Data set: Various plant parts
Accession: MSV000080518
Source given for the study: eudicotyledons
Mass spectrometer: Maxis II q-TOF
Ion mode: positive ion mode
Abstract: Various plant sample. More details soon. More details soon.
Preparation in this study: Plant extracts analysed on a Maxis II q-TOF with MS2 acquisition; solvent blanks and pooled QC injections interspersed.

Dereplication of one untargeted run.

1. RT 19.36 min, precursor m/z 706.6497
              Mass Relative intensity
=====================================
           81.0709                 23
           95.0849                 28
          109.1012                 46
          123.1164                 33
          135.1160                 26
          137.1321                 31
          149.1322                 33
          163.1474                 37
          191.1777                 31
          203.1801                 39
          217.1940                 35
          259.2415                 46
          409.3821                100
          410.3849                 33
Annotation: Ion C48H84NO2+, likely [M+NH4]+ of C48H80O2; structure open. Estimated probability 0.80.
Ranked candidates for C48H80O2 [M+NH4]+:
  C=C(C)C1CCC2(C)CCC3(C)C(CCC4C5(C)CCC(OC(=O)CCCCCCCC=CCC=CCCCCC)C(C)(C)C5CCC43C)C12 0.30
  CCCCCC=CCC=CCCCCCCCC(=O)OC1CCC2(C)C3=C(CCC2C1(C)C)C1(C)CCC(C(C)CCC=C(C)C)C1(C)CC3 0.12
  CCCCCC=CCC=CCCCCCCCC(=O)OC1CCC23CC24CCC2(C)C(C(C)CCC=C(C)C)CCC2(C)C4CCC3C1(C)C 0.04
  other 0.54
Fragment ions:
  95.0849 C7H11+
  109.1012 C8H13+
  203.1801 C15H23+
  217.1940 C16H25+
  259.2415 C19H31+
  409.3821 C30H49+

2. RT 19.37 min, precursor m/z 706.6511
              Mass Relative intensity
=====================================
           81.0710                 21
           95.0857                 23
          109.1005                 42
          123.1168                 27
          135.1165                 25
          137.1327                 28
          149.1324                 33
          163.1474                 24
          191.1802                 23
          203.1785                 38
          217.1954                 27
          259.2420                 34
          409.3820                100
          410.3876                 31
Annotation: Ion C48H84NO2+, likely [M+NH4]+ of C48H80O2; structure open. Class: Steroids and steroid derivatives. Estimated probability 0.88.
Fragment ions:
  95.0857 C7H11+
  109.1005 C8H13+
  203.1785 C15H23+
  217.1954 C16H25+
  259.2420 C19H31+
  409.3820 C30H49+

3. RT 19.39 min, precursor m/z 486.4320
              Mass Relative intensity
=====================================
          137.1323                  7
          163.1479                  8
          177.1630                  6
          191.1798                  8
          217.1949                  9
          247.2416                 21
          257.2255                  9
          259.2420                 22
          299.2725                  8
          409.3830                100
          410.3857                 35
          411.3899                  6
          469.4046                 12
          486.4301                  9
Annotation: Ion C32H56NO2+, likely [M+NH4]+ of C32H52O2; structure open. Class: Prenol lipids. Estimated probability 0.91.
Ranked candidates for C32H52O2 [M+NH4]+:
  lupeol acetate, C=C(C)C1CCC2(C)CCC3(C)C(CCC4C5(C)CCC(OC(C)=O)C(C)(C)C5CCC43C)C12 0.18
  taraxasterol acetate, C=C1CCC2(C)CCC3(C)C(CCC4C5(C)CCC(OC(C)=O)C(C)(C)C5CCC43C)C2C1C 0.12
  Germanicol acetate, CC(=O)OC1CCC2(C)C(CCC3(C)C2CCC2C4=CC(C)(C)CCC4(C)CCC23C)C1(C)C 0.09
  other 0.61
Fragment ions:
  177.1630 C13H21+
  217.1949 C16H25+
  247.2416 C18H31+
  257.2255 C19H29+
  259.2420 C19H31+
  299.2725 C22H35+ (loss of C10H21NO2)
  409.3830 C30H49+ (loss of C2H7NO2)
  469.4046 C32H53O2+ (loss of NH3)
  486.4301 precursor

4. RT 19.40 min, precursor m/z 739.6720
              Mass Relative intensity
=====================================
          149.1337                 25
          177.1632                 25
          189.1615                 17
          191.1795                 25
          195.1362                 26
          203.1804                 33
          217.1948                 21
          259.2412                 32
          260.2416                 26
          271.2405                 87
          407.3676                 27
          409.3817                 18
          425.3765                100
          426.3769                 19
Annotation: Composition C48H87N2O3+; not identified further. Another ion of the same compound would help confirm this. Estimated probability 0.90.
Fragment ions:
  177.1632 C13H21+
  217.1948 C16H25+
  259.2412 C19H31+
  271.2405 C20H31+
  407.3676 C30H47+
  409.3817 C30H49+
  425.3765 C30H49O+

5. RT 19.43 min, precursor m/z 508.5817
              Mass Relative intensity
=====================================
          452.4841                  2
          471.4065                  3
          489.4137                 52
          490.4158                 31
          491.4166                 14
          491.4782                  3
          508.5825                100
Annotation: No annotation.

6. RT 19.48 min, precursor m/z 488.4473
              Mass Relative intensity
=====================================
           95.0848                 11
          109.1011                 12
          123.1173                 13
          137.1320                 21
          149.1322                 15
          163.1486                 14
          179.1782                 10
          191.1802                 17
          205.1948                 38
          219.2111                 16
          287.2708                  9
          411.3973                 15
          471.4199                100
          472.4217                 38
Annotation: Ion C32H58NO2+, likely [M+NH4]+ of C32H54O2; structure open. Estimated probability 0.95.
Fragment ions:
  95.0848 C7H11+
  109.1011 C8H13+
  179.1782 C13H23+
  205.1948 C15H25+
  219.2111 C16H27+
  411.3973 C30H51+ (loss of C2H7NO2)
  471.4199 C32H55O2+ (loss of NH3)

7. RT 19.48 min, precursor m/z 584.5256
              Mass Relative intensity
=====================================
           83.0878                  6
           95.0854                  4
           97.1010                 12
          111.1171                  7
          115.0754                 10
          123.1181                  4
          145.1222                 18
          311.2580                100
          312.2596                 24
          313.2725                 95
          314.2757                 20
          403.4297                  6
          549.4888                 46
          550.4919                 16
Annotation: Fragments are those of a diacylglycerol. Mass fits DG 16:0_16:1, C35H66O5, as [M+NH4]+.
Fragment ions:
  95.0854 C7H11+
  97.1010 C7H13+
  111.1171 C8H15+
  115.0754 C6H11O2+
  145.1222 C8H17O2+
  311.2580 C19H35O3+
  313.2725 C19H37O3+
  403.4297 C29H55+ (loss of C6H15NO5)
  549.4888 C35H65O4+ (loss of H2O + NH3)

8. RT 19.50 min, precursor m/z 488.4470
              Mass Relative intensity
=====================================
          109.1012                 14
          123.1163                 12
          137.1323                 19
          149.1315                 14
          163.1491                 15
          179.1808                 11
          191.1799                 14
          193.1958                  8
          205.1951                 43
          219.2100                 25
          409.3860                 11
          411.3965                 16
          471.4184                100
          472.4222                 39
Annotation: Ion C32H58NO2+, likely [M+NH4]+ of C32H54O2; structure open. Estimated probability 0.95.
Fragment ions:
  109.1012 C8H13+
  193.1958 C14H25+
  205.1951 C15H25+
  219.2100 C16H27+
  411.3965 C30H51+ (loss of C2H7NO2)
  471.4184 C32H55O2+ (loss of NH3)

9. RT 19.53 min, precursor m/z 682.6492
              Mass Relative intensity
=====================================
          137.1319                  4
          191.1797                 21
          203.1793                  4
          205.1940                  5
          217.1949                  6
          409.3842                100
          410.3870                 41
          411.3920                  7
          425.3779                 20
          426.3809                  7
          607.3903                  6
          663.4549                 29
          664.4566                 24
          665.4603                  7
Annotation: Ion C46H84NO2+, likely [M+NH4]+ of C46H80O2; structure open. Estimated probability 0.90.
Fragment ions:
  203.1793 C15H23+
  205.1940 C15H25+
  217.1949 C16H25+
  409.3842 C30H49+
  425.3779 C30H49O+

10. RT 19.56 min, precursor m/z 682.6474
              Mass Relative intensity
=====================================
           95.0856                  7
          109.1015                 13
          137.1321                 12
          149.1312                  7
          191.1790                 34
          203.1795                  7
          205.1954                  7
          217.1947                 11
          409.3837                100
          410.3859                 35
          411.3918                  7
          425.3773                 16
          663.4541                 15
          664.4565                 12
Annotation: Ion C46H84NO2+, likely [M+NH4]+ of C46H80O2; structure open. Estimated probability 0.92.
Fragment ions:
  95.0856 C7H11+
  109.1015 C8H13+
  203.1795 C15H23+
  205.1954 C15H25+
  217.1947 C16H25+
  409.3837 C30H49+
  425.3773 C30H49O+

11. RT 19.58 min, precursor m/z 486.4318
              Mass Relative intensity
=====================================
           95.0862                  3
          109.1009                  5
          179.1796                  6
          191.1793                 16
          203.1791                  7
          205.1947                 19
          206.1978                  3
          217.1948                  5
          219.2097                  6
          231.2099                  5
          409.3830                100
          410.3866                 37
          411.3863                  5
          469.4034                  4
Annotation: Ion C32H56NO2+, likely [M+NH4]+ of C32H52O2; structure open. Class: Prenol lipids. Estimated probability 0.92.
Ranked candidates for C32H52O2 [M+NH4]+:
  lupeol acetate, C=C(C)C1CCC2(C)CCC3(C)C(CCC4C5(C)CCC(OC(C)=O)C(C)(C)C5CCC43C)C12 0.19
  taraxasterol acetate, C=C1CCC2(C)CCC3(C)C(CCC4C5(C)CCC(OC(C)=O)C(C)(C)C5CCC43C)C2C1C 0.12
  Germanicol acetate, CC(=O)OC1CCC2(C)C(CCC3(C)C2CCC2C4=CC(C)(C)CCC4(C)CCC23C)C1(C)C 0.09
  other 0.60
Fragment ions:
  109.1009 C8H13+
  179.1796 C13H23+
  203.1791 C15H23+
  205.1947 C15H25+
  217.1948 C16H25+
  219.2097 C16H27+
  231.2099 C17H27+
  409.3830 C30H49+ (loss of C2H7NO2)
  469.4034 C32H53O2+ (loss of NH3)

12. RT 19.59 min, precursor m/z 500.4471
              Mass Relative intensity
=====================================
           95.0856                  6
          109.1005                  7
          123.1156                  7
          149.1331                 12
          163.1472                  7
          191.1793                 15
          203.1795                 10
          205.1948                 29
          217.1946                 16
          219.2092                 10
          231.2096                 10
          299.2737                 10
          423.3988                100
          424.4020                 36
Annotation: Ion C33H58NO2+, likely [M+NH4]+ of C33H54O2; structure open. Estimated probability 0.95.
Fragment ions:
  95.0856 C7H11+
  109.1005 C8H13+
  203.1795 C15H23+
  205.1948 C15H25+
  217.1946 C16H25+
  219.2092 C16H27+
  231.2096 C17H27+
  299.2737 C22H35+
  423.3988 C31H51+ (loss of C2H7NO2)

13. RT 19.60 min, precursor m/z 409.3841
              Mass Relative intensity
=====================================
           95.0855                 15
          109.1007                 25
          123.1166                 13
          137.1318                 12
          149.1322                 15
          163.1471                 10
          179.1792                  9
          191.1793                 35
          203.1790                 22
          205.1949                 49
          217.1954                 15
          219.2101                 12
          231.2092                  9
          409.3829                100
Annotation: Composition C30H49+; not identified further. Possibly formed in the source. Estimated probability 1.00.
Fragment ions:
  95.0855 C7H11+
  109.1007 C8H13+
  179.1792 C13H23+
  203.1790 C15H23+
  205.1949 C15H25+
  217.1954 C16H25+ (loss of C14H24)
  219.2101 C16H27+ (loss of C14H22)
  231.2092 C17H27+ (loss of C13H22)
  409.3829 precursor

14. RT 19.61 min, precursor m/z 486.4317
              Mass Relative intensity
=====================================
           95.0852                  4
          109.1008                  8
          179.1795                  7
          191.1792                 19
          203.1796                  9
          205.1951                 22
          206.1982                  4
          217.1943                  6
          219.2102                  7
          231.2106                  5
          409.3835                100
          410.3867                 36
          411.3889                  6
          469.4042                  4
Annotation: Ion C32H56NO2+, likely [M+NH4]+ of C32H52O2; structure open. Class: Prenol lipids. Estimated probability 0.93.
Ranked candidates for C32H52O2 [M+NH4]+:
  lupeol acetate, C=C(C)C1CCC2(C)CCC3(C)C(CCC4C5(C)CCC(OC(C)=O)C(C)(C)C5CCC43C)C12 0.19
  taraxasterol acetate, C=C1CCC2(C)CCC3(C)C(CCC4C5(C)CCC(OC(C)=O)C(C)(C)C5CCC43C)C2C1C 0.12
  Germanicol acetate, CC(=O)OC1CCC2(C)C(CCC3(C)C2CCC2C4=CC(C)(C)CCC4(C)CCC23C)C1(C)C 0.09
  other 0.60
Fragment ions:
  95.0852 C7H11+
  109.1008 C8H13+
  179.1795 C13H23+
  203.1796 C15H23+
  205.1951 C15H25+
  217.1943 C16H25+
  219.2102 C16H27+
  231.2106 C17H27+
  409.3835 C30H49+ (loss of C2H7NO2)
  469.4042 C32H53O2+ (loss of NH3)

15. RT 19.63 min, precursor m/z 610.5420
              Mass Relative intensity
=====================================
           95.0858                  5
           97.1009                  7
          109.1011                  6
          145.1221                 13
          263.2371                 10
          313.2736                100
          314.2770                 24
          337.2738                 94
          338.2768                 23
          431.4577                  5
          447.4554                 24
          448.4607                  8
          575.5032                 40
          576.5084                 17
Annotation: Lipid: DG 16:0_18:2 (C37H68O5, [M+NH4]+).
Fragment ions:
  95.0858 C7H11+
  97.1009 C7H13+
  109.1011 C8H13+
  145.1221 C8H17O2+
  263.2371 C18H31O+
  313.2736 C19H37O3+
  337.2738 C21H37O3+
  447.4554 C31H59O+ (loss of C6H13NO4)
  575.5032 C37H67O4+ (loss of H2O + NH3)

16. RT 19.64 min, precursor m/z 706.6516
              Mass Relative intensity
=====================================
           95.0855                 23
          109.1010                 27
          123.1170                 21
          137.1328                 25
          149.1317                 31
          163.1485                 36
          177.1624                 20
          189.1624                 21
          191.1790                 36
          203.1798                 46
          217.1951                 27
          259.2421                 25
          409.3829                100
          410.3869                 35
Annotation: Ion C48H84NO2+, likely [M+NH4]+ of C48H80O2; structure open. Class: Prenol lipids. Estimated probability 0.96.
Ranked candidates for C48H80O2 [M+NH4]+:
  CCCCCC=CCC=CCCCCCCCC(=O)OC1CCC2(C)C3=C(CCC2C1(C)C)C1(C)CCC(C(C)CCC=C(C)C)C1(C)CC3 0.36
  C=C(C)C1CCC2(C)CCC3(C)C(CCC4C5(C)CCC(OC(=O)CC=CCCCCCCCC=CCCCCC)C(C)(C)C5CCC43C)C12 0.10
  other 0.54
Fragment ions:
  95.0855 C7H11+
  109.1010 C8H13+
  189.1624 C14H21+
  203.1798 C15H23+
  217.1951 C16H25+
  259.2421 C19H31+
  409.3829 C30H49+

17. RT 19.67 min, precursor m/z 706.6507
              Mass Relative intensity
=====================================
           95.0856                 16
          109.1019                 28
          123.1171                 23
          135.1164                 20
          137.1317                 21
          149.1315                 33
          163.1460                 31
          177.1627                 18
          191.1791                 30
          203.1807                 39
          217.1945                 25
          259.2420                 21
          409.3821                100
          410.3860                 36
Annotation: Ion C48H84NO2+, likely [M+NH4]+ of C48H80O2; structure open. Class: Prenol lipids. Estimated probability 0.96.
Ranked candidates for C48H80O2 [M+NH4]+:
  CCCCCC=CCC=CCCCCCCCC(=O)OC1CCC2(C)C3=C(CCC2C1(C)C)C1(C)CCC(C(C)CCC=C(C)C)C1(C)CC3 0.36
  C=C(C)C1CCC2(C)CCC3(C)C(CCC4C5(C)CCC(OC(=O)CC=CCCCCCCCC=CCCCCC)C(C)(C)C5CCC43C)C12 0.10
  other 0.54
Fragment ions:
  95.0856 C7H11+
  109.1019 C8H13+
  177.1627 C13H21+
  217.1945 C16H25+
  259.2420 C19H31+
  409.3821 C30H49+

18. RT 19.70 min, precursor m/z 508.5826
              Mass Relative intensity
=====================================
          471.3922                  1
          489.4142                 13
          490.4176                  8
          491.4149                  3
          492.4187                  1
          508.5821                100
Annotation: No annotation.

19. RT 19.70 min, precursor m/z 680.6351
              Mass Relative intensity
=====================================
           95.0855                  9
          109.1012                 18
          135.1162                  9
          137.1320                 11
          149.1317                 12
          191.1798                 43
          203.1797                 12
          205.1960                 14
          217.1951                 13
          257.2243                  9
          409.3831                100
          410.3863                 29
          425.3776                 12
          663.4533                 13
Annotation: Ion C46H82NO2+, likely [M+NH4]+ of C46H78O2; structure open. Class: Prenol lipids. Estimated probability 0.98.
Ranked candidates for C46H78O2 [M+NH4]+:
  lanosteryl palmitoleate, CCCCCCC=CCCCCCCCC(=O)OC1CCC2(C)C3=C(CCC2C1(C)C)C1(C)CCC(C(C)CCC=C(C)C)C1(C)CC3 0.12
  C=C(C)C1CCC2(C)CCC3(C)C(CCC4C5(C)CCC(OC(=O)CCCCCCCC=CCCCCCC)C(C)(C)C5CCC43C)C12 (in silico) 0.05
  other 0.83
Fragment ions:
  95.0855 C7H11+
  109.1012 C8H13+
  203.1797 C15H23+
  217.1951 C16H25+
  409.3831 C30H49+
  425.3776 C30H49O+

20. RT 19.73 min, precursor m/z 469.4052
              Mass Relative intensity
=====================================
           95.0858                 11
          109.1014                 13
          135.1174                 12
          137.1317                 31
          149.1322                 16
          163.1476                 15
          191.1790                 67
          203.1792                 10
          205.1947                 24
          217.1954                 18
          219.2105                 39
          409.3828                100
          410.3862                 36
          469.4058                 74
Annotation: Ion C32H53O2+, likely [M+H]+ of C32H52O2; structure open. Class: Prenol lipids. Estimated probability 0.73.
Ranked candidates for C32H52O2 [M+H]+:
  beta-amyrin acetate, CC(=O)OC1CCC2(C)C(CCC3(C)C2CC=C2C4CC(C)(C)CCC4(C)CCC23C)C1(C)C 0.07
  CC(=O)OC1CCC2(C)C(CCC3(C)C2CC=C2C4C(C)C(C)CCC4(C)CCC23C)C1(C)C 0.07
  other 0.86
Fragment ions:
  95.0858 C7H11+
  109.1014 C8H13+
  203.1792 C15H23+
  205.1947 C15H25+
  217.1954 C16H25+
  219.2105 C16H27+
  409.3828 C30H49+ (loss of C2H4O2)
  469.4058 precursor

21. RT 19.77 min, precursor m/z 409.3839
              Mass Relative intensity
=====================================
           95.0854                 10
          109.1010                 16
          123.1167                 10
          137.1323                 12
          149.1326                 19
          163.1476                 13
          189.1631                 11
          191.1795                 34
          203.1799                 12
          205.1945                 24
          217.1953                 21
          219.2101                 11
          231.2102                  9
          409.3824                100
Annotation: Composition C30H49+; not identified further. Estimated probability 1.00.
Fragment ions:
  95.0854 C7H11+
  109.1010 C8H13+
  189.1631 C14H21+
  203.1799 C15H23+
  205.1945 C15H25+
  217.1953 C16H25+ (loss of C14H24)
  219.2101 C16H27+ (loss of C14H22)
  231.2102 C17H27+ (loss of C13H22)
  409.3824 precursor

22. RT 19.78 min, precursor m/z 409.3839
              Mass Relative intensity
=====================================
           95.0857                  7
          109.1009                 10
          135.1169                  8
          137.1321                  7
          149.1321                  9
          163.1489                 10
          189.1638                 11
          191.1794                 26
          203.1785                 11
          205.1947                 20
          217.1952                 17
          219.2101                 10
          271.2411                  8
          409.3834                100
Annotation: Composition C30H49+; not identified further. Estimated probability 1.00.
Fragment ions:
  95.0857 C7H11+
  109.1009 C8H13+
  189.1638 C14H21+
  203.1785 C15H23+
  205.1947 C15H25+
  217.1952 C16H25+ (loss of C14H24)
  219.2101 C16H27+ (loss of C14H22)
  271.2411 C20H31+ (loss of C10H18)
  409.3834 precursor

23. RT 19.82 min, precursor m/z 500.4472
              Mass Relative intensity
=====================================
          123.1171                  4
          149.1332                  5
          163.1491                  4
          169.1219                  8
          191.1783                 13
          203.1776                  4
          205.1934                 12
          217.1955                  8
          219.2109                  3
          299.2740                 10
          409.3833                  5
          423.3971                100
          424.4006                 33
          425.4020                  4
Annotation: Ion C33H58NO2+, likely [M+NH4]+ of C33H54O2; structure open. Estimated probability 0.93.
Fragment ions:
  169.1219 C10H17O2+
  217.1955 C16H25+
  299.2740 C22H35+
  409.3833 C30H49+ (loss of C3H9NO2)
  423.3971 C31H51+ (loss of C2H7NO2)

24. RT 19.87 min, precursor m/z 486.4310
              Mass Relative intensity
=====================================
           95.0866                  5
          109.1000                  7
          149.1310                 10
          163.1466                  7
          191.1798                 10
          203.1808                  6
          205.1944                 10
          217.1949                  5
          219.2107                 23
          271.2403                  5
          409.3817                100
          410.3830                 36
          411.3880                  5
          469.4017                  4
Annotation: Ion C32H56NO2+, likely [M+NH4]+ of C32H52O2; structure open. Class: Prenol lipids. Estimated probability 0.93.
Ranked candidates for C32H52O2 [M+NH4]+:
  lupeol acetate, C=C(C)C1CCC2(C)CCC3(C)C(CCC4C5(C)CCC(OC(C)=O)C(C)(C)C5CCC43C)C12 0.19
  taraxasterol acetate, C=C1CCC2(C)CCC3(C)C(CCC4C5(C)CCC(OC(C)=O)C(C)(C)C5CCC43C)C2C1C 0.12
  Germanicol acetate, CC(=O)OC1CCC2(C)C(CCC3(C)C2CCC2C4=CC(C)(C)CCC4(C)CCC23C)C1(C)C 0.09
  other 0.60
Fragment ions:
  205.1944 C15H25+
  217.1949 C16H25+
  219.2107 C16H27+
  271.2403 C20H31+
  409.3817 C30H49+ (loss of C2H7NO2)
  469.4017 C32H53O2+ (loss of NH3)

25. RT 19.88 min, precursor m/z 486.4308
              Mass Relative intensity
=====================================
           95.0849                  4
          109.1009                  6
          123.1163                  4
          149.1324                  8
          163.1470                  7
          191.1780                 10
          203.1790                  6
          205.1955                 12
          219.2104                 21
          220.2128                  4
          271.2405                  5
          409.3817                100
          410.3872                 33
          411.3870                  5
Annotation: Ion C32H56NO2+, likely [M+NH4]+ of C32H52O2; structure open. Class: Prenol lipids. Estimated probability 0.93.
Ranked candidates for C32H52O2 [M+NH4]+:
  lupeol acetate, C=C(C)C1CCC2(C)CCC3(C)C(CCC4C5(C)CCC(OC(C)=O)C(C)(C)C5CCC43C)C12 0.19
  taraxasterol acetate, C=C1CCC2(C)CCC3(C)C(CCC4C5(C)CCC(OC(C)=O)C(C)(C)C5CCC43C)C2C1C 0.12
  Germanicol acetate, CC(=O)OC1CCC2(C)C(CCC3(C)C2CCC2C4=CC(C)(C)CCC4(C)CCC23C)C1(C)C 0.09
  other 0.60
Fragment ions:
  109.1009 C8H13+
  203.1790 C15H23+
  205.1955 C15H25+
  219.2104 C16H27+
  271.2405 C20H31+
  409.3817 C30H49+ (loss of C2H7NO2)

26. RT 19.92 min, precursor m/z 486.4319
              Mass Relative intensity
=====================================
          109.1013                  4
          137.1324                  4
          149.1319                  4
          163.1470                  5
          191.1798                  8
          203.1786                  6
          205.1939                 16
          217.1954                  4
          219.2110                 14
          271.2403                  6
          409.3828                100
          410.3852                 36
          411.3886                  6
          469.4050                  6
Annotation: Ion C32H56NO2+, likely [M+NH4]+ of C32H52O2; structure open. Class: Prenol lipids. Estimated probability 0.94.
Ranked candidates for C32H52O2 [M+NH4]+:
  lupeol acetate, C=C(C)C1CCC2(C)CCC3(C)C(CCC4C5(C)CCC(OC(C)=O)C(C)(C)C5CCC43C)C12 0.19
  taraxasterol acetate, C=C1CCC2(C)CCC3(C)C(CCC4C5(C)CCC(OC(C)=O)C(C)(C)C5CCC43C)C2C1C 0.12
  Germanicol acetate, CC(=O)OC1CCC2(C)C(CCC3(C)C2CCC2C4=CC(C)(C)CCC4(C)CCC23C)C1(C)C 0.09
  other 0.60
Fragment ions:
  109.1013 C8H13+
  203.1786 C15H23+
  205.1939 C15H25+
  217.1954 C16H25+
  219.2110 C16H27+
  271.2403 C20H31+
  409.3828 C30H49+ (loss of C2H7NO2)
  469.4050 C32H53O2+ (loss of NH3)

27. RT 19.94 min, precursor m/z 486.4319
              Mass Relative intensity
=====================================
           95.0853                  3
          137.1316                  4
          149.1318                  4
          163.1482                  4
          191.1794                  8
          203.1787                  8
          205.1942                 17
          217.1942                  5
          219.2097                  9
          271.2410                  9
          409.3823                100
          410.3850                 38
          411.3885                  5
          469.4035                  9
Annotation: Ion C32H56NO2+, likely [M+NH4]+ of C32H52O2; structure open. Class: Prenol lipids. Estimated probability 0.93.
Ranked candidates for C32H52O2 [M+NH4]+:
  lupeol acetate, C=C(C)C1CCC2(C)CCC3(C)C(CCC4C5(C)CCC(OC(C)=O)C(C)(C)C5CCC43C)C12 0.19
  taraxasterol acetate, C=C1CCC2(C)CCC3(C)C(CCC4C5(C)CCC(OC(C)=O)C(C)(C)C5CCC43C)C2C1C 0.12
  Germanicol acetate, CC(=O)OC1CCC2(C)C(CCC3(C)C2CCC2C4=CC(C)(C)CCC4(C)CCC23C)C1(C)C 0.09
  other 0.60
Fragment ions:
  203.1787 C15H23+
  205.1942 C15H25+
  217.1942 C16H25+
  219.2097 C16H27+
  271.2410 C20H31+
  409.3823 C30H49+ (loss of C2H7NO2)
  469.4035 C32H53O2+ (loss of NH3)
